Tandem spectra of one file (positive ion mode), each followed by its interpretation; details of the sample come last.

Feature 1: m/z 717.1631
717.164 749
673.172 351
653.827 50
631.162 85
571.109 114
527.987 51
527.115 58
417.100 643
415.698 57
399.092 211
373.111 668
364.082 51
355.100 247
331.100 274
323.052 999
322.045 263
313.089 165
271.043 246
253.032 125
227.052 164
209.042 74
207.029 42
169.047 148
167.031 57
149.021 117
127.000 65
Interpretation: Ion C31H34NaO18+, likely [M+Na]+ of C31H34O18; structure open. (p = 0.99). It comes off at 5.4 min.
Structure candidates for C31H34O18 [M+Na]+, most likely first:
- 5% COc1cc(O)c2c(=O)c(OC3OC(COC(=O)CC(=O)O)C(O)C(O)C3OC3OC(C)C(O)C(O)C3O)c(-c3ccc(O)cc3)oc2c1 (in silico)
- 5% COc1ccc(-c2oc3cc(O)cc(O)c3c(=O)c2OC2OC(COC(=O)CC(=O)O)C(O)C(O)C2OC2OC(C)C(O)C(O)C2O)cc1 (in silico)
- 90% other
Peak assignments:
- 127.000 C3H4NaO4+
- 149.021 C6H6NaO3+
- 167.031 C6H8NaO4+
- 169.047 C6H10NaO4+
- 207.029 C10H7O5+
- 209.042 C8H10NaO5+
- 227.052 C8H12NaO6+
- 253.032 C9H10NaO7+
- 271.043 C9H12NaO8+
- 313.089 C12H18NaO8+
- 322.045 C16H11NaO6+•
- 323.052 C16H12NaO6+
- 331.100 C12H20NaO9+
- 355.100 C14H20NaO9+
- 373.111 C14H22NaO10+
- 399.092 C17H19O11+
- 417.100 C15H22NaO12+
- 527.115 C24H24NaO12+ loss of C7H10O6
- 571.109 C27H23O14+ loss of C4H11NaO4
- 717.164 precursor

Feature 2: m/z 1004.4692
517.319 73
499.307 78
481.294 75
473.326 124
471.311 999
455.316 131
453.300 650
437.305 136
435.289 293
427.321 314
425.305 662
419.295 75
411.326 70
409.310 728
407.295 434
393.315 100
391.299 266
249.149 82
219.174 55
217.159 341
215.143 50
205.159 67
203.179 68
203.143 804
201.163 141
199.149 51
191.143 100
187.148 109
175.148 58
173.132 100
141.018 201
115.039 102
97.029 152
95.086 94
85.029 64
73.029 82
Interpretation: Ion C47H74NO22+, likely [M+NH4]+ of C47H70O22; structure open. (p = 0.98). It comes off at 5.4 min.
Peak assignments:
- 73.029 C3H5O2+
- 85.029 C4H5O2+
- 95.086 C7H11+
- 97.029 C5H5O2+
- 115.039 C5H7O3+
- 141.018 C6H5O4+
- 173.132 C13H17+
- 175.148 C13H19+
- 187.148 C14H19+
- 191.143 C13H19O+
- 199.149 C15H19+
- 201.163 C15H21+
- 203.143 C14H19O+
- 205.159 C14H21O+
- 215.143 C15H19O+
- 217.159 C15H21O+
- 219.174 C15H23O+
- 249.149 C15H21O3+
- 391.299 C28H39O+
- 393.315 C28H41O+
- 407.295 C28H39O2+
- 409.310 C28H41O2+
- 411.326 C28H43O2+
- 419.295 C29H39O2+
- 425.305 C28H41O3+
- 427.321 C28H43O3+
- 435.289 C29H39O3+
- 437.305 C29H41O3+
- 453.300 C29H41O4+
- 455.316 C29H43O4+
- 471.311 C29H43O5+
- 473.326 C29H45O5+
- 481.294 C30H41O5+
- 499.307 C30H43O6+

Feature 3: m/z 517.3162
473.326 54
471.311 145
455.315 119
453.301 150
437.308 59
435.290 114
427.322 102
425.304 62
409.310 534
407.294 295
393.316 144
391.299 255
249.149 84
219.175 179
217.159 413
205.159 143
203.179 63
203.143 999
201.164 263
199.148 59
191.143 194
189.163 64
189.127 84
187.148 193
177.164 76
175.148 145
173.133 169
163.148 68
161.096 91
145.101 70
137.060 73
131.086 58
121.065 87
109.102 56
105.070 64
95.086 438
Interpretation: Ion C30H45O7+, likely [M+H]+ of C30H44O7; structure open. (p = 0.96). It comes off at 5.4 min.
Peak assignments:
- 95.086 C7H11+
- 105.070 C8H9+
- 109.102 C8H13+
- 121.065 C8H9O+
- 131.086 C10H11+
- 137.060 C8H9O2+
- 145.101 C11H13+
- 161.096 C11H13O+
- 163.148 C12H19+
- 173.133 C13H17+
- 175.148 C13H19+
- 177.164 C13H21+
- 187.148 C14H19+
- 189.127 C13H17O+
- 189.163 C14H21+
- 191.143 C13H19O+
- 199.148 C15H19+
- 201.164 C15H21+
- 203.143 C14H19O+
- 203.179 C15H23+
- 205.159 C14H21O+
- 217.159 C15H21O+
- 219.175 C15H23O+
- 249.149 C15H21O3+
- 391.299 C28H39O+ loss of C2H6O6
- 393.316 C28H41O+ loss of C2H4O6
- 407.294 C28H39O2+ loss of C2H6O5
- 409.310 C28H41O2+ loss of C2H4O5
- 425.304 C28H41O3+ loss of C2H4O4
- 427.322 C28H43O3+ loss of C2H2O4
- 435.290 C29H39O3+ loss of CH6O4
- 453.301 C29H41O4+ loss of CH2O2 + H2O
- 455.315 C29H43O4+ loss of CH2O3
- 471.311 C29H43O5+ loss of CH2O2
- 473.326 C29H45O5+ loss of CO2

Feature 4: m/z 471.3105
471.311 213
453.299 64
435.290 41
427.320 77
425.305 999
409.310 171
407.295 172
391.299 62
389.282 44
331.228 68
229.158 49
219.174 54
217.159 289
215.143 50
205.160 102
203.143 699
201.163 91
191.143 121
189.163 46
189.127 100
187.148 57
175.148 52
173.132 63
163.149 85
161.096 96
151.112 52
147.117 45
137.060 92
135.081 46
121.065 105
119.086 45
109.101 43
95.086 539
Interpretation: Ion formula C29H43O5+; adduct and structure open. (p = 1.00) Possibly an in-source product of scan 2. It comes off at 5.4 min.
Peak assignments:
- 95.086 C7H11+
- 109.101 C8H13+
- 119.086 C9H11+
- 121.065 C8H9O+
- 135.081 C9H11O+
- 137.060 C8H9O2+
- 147.117 C11H15+
- 151.112 C10H15O+
- 161.096 C11H13O+
- 163.149 C12H19+
- 173.132 C13H17+
- 175.148 C13H19+
- 187.148 C14H19+
- 189.127 C13H17O+
- 189.163 C14H21+
- 191.143 C13H19O+
- 201.163 C15H21+
- 203.143 C14H19O+
- 205.160 C14H21O+
- 215.143 C15H19O+
- 217.159 C15H21O+
- 219.174 C15H23O+
- 229.158 C16H21O+
- 331.228 C21H31O3+ loss of C8H12O2
- 391.299 C28H39O+ loss of CH4O4
- 407.295 C28H39O2+ loss of CH2O2 + H2O
- 409.310 C28H41O2+ loss of CH2O3
- 425.305 C28H41O3+ loss of CH2O2
- 427.320 C28H43O3+ loss of CO2
- 435.290 C29H39O3+ loss of 2 H2O
- 453.299 C29H41O4+ loss of H2O
- 471.311 precursor

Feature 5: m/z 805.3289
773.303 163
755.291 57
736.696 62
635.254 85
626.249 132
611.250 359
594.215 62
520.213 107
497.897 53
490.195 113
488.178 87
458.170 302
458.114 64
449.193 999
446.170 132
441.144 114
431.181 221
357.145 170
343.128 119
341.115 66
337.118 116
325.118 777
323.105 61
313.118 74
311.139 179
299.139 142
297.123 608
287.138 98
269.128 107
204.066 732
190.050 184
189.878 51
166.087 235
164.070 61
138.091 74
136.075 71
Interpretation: Ion C41H49N4O13+, likely [M+H]+ of C41H48N4O13; structure open. (p = 0.99). It comes off at 5.4 min.
Structure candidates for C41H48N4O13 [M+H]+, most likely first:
- 26% Ep-PxB-5, C=CC1=C(C)C(=Cc2[nH]c(C3c4[nH]c(Cc5[nH]c(C=O)c(C)c5CCOC5OC(CO)C(O)C(O)C5O)c(C)c4C(=O)C3C(=O)OC)c(CCC(=O)O)c2C)NC1=O
- 74% other
Peak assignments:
- 136.075 C8H10NO+
- 138.091 C8H12NO+
- 164.070 C9H10NO2+
- 166.087 C9H12NO2+
- 190.050 C10H8NO3+
- 204.066 C11H10NO3+
- 269.128 C16H17N2O2+
- 297.123 C17H17N2O3+
- 299.139 C17H19N2O3+
- 311.139 C18H19N2O3+
- 313.118 C17H17N2O4+
- 323.105 C6H19N4O11+
- 325.118 C18H17N2O4+
- 337.118 C19H17N2O4+
- 343.128 C18H19N2O5+
- 357.145 C19H21N2O5+
- 441.144 C26H21N2O5+
- 446.170 C25H24N3O5+
- 449.193 C22H29N2O8+
- 458.170 C26H24N3O5+
- 488.178 C21H30NO12+
- 490.195 C24H30N2O9+•
- 626.249 C35H36N3O8+ loss of C6H13NO5
- 755.291 C40H43N4O11+ loss of CH6O2
- 773.303 C40H45N4O12+ loss of CH4O

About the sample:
Organism: Celosia argentea
Instrument: Orbitrap Fusion
Preparation in this study: Methanolic extracts of plant tissue analysed on an Orbitrap Fusion mass spectrometer.
Extract: methanol
Material: flower
Method: Orbitrap Fusion
Data set: Moroidin producing plant extracts
